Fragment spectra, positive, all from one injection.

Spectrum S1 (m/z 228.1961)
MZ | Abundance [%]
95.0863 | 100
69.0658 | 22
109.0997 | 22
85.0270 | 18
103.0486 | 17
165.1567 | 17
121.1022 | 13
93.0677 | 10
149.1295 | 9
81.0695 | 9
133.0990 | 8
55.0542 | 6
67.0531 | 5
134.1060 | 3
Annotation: Composition C13H26NO2+; not identified further. Confidence 0.99. It comes off at 24.0 min.
Assigned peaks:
55.0542: C4H7+
67.0531: C5H7+
81.0695: C6H9+
85.0270: C4H5O2+
95.0863: C7H11+
109.0997: C8H13+
121.1022: C9H13+

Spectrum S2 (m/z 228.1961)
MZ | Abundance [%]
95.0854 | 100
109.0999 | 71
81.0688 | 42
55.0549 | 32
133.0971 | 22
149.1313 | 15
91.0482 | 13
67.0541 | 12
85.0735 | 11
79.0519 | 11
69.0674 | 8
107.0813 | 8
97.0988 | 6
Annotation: Composition C13H26NO2+; not identified further. Confidence 0.98. It comes off at 24.5 min.
Assigned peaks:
55.0549: C4H7+
67.0541: C5H7+
81.0688: C6H9+
95.0854: C7H11+
109.0999: C8H13+
149.1313: C11H17+ loss of C2H9NO2

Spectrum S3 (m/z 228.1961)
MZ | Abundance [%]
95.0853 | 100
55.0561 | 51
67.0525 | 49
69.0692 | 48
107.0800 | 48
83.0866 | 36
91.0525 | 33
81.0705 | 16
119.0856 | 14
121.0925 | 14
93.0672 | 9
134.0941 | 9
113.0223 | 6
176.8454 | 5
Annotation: Composition C13H26NO2+; not identified further. Confidence 1.00. It comes off at 24.7 min.
Assigned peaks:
67.0525: C5H7+
69.0692: C5H9+
81.0705: C6H9+
83.0866: C6H11+
91.0525: C7H7+
95.0853: C7H11+
119.0856: C9H11+

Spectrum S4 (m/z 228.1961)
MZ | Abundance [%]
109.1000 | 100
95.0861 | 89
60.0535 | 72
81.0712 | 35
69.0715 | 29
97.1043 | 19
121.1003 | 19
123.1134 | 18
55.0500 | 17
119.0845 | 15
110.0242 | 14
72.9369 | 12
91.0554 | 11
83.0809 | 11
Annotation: Composition C13H26NO2+; not identified further. Confidence 1.00. It comes off at 24.0 min.
Assigned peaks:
69.0715: C5H9+
81.0712: C6H9+
91.0554: C7H7+
95.0861: C7H11+
109.1000: C8H13+
119.0845: C9H11+
121.1003: C9H13+

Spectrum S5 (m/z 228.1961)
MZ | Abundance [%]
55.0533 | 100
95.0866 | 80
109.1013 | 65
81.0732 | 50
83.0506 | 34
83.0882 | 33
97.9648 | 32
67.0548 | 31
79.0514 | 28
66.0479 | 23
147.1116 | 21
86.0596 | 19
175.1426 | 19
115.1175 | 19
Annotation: Composition C13H26NO2+; not identified further. Confidence 1.00. It comes off at 24.4 min.
Assigned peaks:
55.0533: C4H7+
67.0548: C5H7+
83.0506: C5H7O+
86.0596: C4H8NO+
95.0866: C7H11+
109.1013: C8H13+

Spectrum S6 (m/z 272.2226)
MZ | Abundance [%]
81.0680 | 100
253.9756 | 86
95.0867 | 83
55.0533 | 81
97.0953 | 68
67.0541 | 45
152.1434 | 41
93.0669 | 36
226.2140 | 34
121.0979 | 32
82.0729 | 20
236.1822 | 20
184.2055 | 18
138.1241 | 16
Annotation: Composition C15H30NO3+; not identified further. Confidence 0.94. It comes off at 24.5 min.
Assigned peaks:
55.0533: C4H7+
67.0541: C5H7+
81.0680: C6H9+
95.0867: C7H11+
152.1434: C10H18N+
184.2055: C12H26N+ loss of C3H4O3
226.2140: C14H28NO+ loss of CH2O2

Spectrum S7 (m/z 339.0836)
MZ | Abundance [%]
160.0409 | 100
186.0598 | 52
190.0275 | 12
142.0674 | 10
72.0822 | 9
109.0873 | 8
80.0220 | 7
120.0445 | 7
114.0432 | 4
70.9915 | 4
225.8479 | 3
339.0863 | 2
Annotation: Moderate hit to Pyochelin Methyl Ester, CN1C(C(=O)OC)CSC1C1CSC(c2ccccc2O)=N1; C15H18N2O3S2 as [M+H]+. The formula is firmer than the structure. It comes off at 24.3 min.
Assigned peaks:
72.0822: C4H10N+
120.0445: C7H6NO+
186.0598: C8H12NO2S+
339.0863: C15H19N2O3S2+ (precursor)

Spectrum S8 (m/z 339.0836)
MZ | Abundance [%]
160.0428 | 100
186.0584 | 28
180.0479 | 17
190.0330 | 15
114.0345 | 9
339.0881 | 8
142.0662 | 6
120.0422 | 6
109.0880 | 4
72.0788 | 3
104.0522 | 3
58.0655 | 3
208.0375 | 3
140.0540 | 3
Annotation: C15H18N2O3S2, [M+H]+: Pyochelin Methyl Ester or an isomer (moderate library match). COC(=O)C1CSC(C2CSC(c3ccccc3O)=N2)N1C. It comes off at 23.4 min.
Assigned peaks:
72.0788: C4H10N+
160.0428: C6H10NO2S+
180.0479: C9H10NOS+
186.0584: C8H12NO2S+

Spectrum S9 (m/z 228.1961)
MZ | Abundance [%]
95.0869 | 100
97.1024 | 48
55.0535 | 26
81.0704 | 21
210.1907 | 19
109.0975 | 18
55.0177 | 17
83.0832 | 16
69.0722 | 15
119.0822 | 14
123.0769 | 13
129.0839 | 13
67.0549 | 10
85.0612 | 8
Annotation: Composition C13H26NO2+; not identified further. Confidence 1.00. It comes off at 23.1 min.
Assigned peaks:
55.0177: C3H3O+
55.0535: C4H7+
67.0549: C5H7+
81.0704: C6H9+
95.0869: C7H11+
97.1024: C7H13+

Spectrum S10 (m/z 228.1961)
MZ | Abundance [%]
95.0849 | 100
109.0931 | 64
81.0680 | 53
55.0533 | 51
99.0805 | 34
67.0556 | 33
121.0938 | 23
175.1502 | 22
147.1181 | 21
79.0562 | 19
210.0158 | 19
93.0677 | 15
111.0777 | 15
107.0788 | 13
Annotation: Composition C13H26NO2+; not identified further. Confidence 0.98. It comes off at 24.2 min.
Assigned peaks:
55.0533: C4H7+
67.0556: C5H7+
81.0680: C6H9+
95.0849: C7H11+
99.0805: C6H11O+
147.1181: C11H15+ loss of C2H11NO2

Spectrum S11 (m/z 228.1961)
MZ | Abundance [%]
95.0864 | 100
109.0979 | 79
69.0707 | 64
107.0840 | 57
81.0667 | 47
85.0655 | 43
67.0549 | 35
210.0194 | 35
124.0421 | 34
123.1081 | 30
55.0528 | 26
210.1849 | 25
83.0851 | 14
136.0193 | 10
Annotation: Composition C13H26NO2+; not identified further. Confidence 1.00. It comes off at 23.6 min.
Assigned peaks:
55.0528: C4H7+
67.0549: C5H7+
69.0707: C5H9+
83.0851: C6H11+
85.0655: C5H9O+
95.0864: C7H11+
107.0840: C8H11+
210.1849: C13H24NO+ loss of H2O

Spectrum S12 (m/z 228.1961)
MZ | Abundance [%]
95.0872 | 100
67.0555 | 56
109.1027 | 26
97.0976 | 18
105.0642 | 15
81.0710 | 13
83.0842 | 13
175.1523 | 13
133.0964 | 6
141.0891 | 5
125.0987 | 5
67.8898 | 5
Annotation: Composition C13H26NO2+; not identified further. Confidence 1.00. It comes off at 24.6 min.
Assigned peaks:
67.0555: C5H7+
81.0710: C6H9+
83.0842: C6H11+
95.0872: C7H11+
109.1027: C8H13+
141.0891: C8H13O2+ loss of C5H13N

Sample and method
Organism or sample type: Streptomyces sp.
Acquired on: 6530A Q-TOF LC/MS
Latitude and longitude as deposited: 18.06 N, 89.48 W
Data set: Mexican Actinobacterial Isolates
